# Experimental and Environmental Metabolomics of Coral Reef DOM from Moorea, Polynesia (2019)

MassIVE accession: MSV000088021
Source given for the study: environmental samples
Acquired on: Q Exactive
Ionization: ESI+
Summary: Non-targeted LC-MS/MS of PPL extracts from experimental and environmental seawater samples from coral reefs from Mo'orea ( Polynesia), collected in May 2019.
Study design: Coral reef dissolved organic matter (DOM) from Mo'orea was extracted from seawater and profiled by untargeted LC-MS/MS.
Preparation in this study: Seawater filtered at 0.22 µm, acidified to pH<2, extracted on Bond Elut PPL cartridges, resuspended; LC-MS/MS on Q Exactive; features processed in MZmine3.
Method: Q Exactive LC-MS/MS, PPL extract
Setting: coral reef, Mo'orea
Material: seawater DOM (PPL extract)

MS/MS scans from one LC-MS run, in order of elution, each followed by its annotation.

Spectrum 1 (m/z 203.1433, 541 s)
above 20% of base peak: [105.0701 [C8H9+] 119.0857 [C9H11+] 129.0184 143.0858 [C11H11+] 145.1013 [C11H13+] 157.1015 [C12H13+] 159.1171 [C12H15+] 161.1328 [C12H17+] 185.1327 [C14H17+] 203.1434 [C14H19O+ precursor]]
5-20%: [81.0701 [C6H9+] 91.0544 [C7H7+] 93.0701 [C7H9+] 95.0493 [C6H7O+] 95.0857 [C7H11+] 107.0858 [C8H11+] 117.0700 [C9H9+] 121.1013 [C9H13+] 129.0700 [C10H9+] 131.0857 [C10H11+] 133.1013 [C10H13+] 142.0777 147.0806 [C10H11O+] 147.1169 [C11H15+] 161.0963 [C11H13O+] 175.1119 [C12H15O+] 175.1482 [C13H19+] 185.0967]
Interpretation: Composition C14H19O+; not identified further.

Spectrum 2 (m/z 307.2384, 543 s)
above 20% of base peak: [261.2330 [C17H29N2+] 289.2279 [C18H29N2O+] 307.2382 [C18H31N2O2+ precursor]]
5-20%: [105.0700 [C8H9+] 169.1013 197.1327 [C15H17+] 211.1483 [C16H19+] 225.0437 229.1591 [C16H21O+] 251.0229 269.0336 271.1698 289.1790]
below 5%: [81.0701 [C6H9+] 93.0700 [C7H9+] 95.0857 [C7H11+] 107.0857 115.0755 [C6H11O2+] 119.0857 [C9H11+] 131.0857 133.1012 145.1014 [C11H13+] 159.1171 183.1171 187.1120 226.1315 229.1237 257.1541]
Interpretation: Composition C18H31N2O2+; not identified further.

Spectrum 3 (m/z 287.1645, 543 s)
above 20% of base peak: [105.0700 [C8H9+] 107.0857 [C8H11+] 135.0806 [C9H11O+] 147.0442 [C9H7O2+] 149.0600 [C9H9O2+] 163.0755 [C10H11O2+] 209.1329 [C16H17+] 223.1123 [C16H15O+] 227.1445 269.1538 [C18H21O2+] 287.1644 [C18H23O3+ precursor]]
5-20%: [81.0701 [C6H9+] 93.0701 [C7H9+] 95.0856 [C7H11+] 109.1013 [C8H13+] 119.0856 [C9H11+] 131.0858 [C10H11+] 143.0857 [C11H11+] 157.1015 [C12H13+] 185.0964 [C13H13O+] 185.1326 [C14H17+] 195.1013 [C11H15O3+] 195.1172 [C15H15+] 208.0885 [C15H12O+•] 213.1280 [C15H17O+] 229.1226 [C15H17O2+] 241.1237 255.1396]
Interpretation: Composition C18H23O3+; not identified further.

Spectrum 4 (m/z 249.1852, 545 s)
above 20% of base peak: [147.1169 [C11H15+] 163.1482 [C12H19+] 189.1638 [C14H21+] 203.1796 [C15H23+] 249.1850 [C16H25O2+ precursor]]
5-20%: [81.0701 [C6H9+] 95.0856 [C7H11+] 107.0855 [C8H11+] 109.1012 [C8H13+] 119.0856 [C9H11+] 121.1012 [C9H13+] 133.1012 [C10H13+] 149.1326 [C11H17+] 161.1326 [C12H17+] 165.1275 [C11H17O+] 177.1639 [C13H21+] 207.1744 [C14H23O+] 213.1639 [C16H21+] 221.1902 [C15H25O+] 231.1745 [C16H23O+]]
below 5%: [93.0699 [C7H9+] 105.0699 [C8H9+] 123.1168 [C9H15+] 135.1168 [C10H15+] 173.1327 [C13H17+] 179.1431 [C12H19O+] 191.1431 [C13H19O+] 203.1067]
Interpretation: Composition C16H25O2+; not identified further.

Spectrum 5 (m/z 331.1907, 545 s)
above 20% of base peak: [105.0700 [C8H9+] 107.0858 [C8H11+] 109.1013 [C8H13+] 111.1169 [C8H15+] 131.0858 [C10H11+] 145.1013 [C11H13+] 157.1013 [C12H13+] 159.0808 [C11H11O+] 267.1751 [C19H23O+] 285.1855 [C19H25O2+] 313.1805 [C20H25O3+] 331.1902 [C20H27O4+ precursor]]
5-20%: [81.0702 [C6H9+] 93.0701 [C7H9+] 95.0857 [C7H11+] 119.0858 [C9H11+] 121.1014 [C9H13+] 133.1014 [C10H13+] 143.0859 [C11H11+] 169.1013 [C13H13+] 171.1171 [C13H15+] 183.1170 [C14H15+] 185.0963 [C13H13O+] 197.1326 [C15H17+] 247.1333 [C15H19O3+] 269.1904 [C19H25O+] 271.1696 [C18H23O2+] 295.1696 [C20H23O2+]]
Interpretation: Composition C20H27O4+; not identified further.
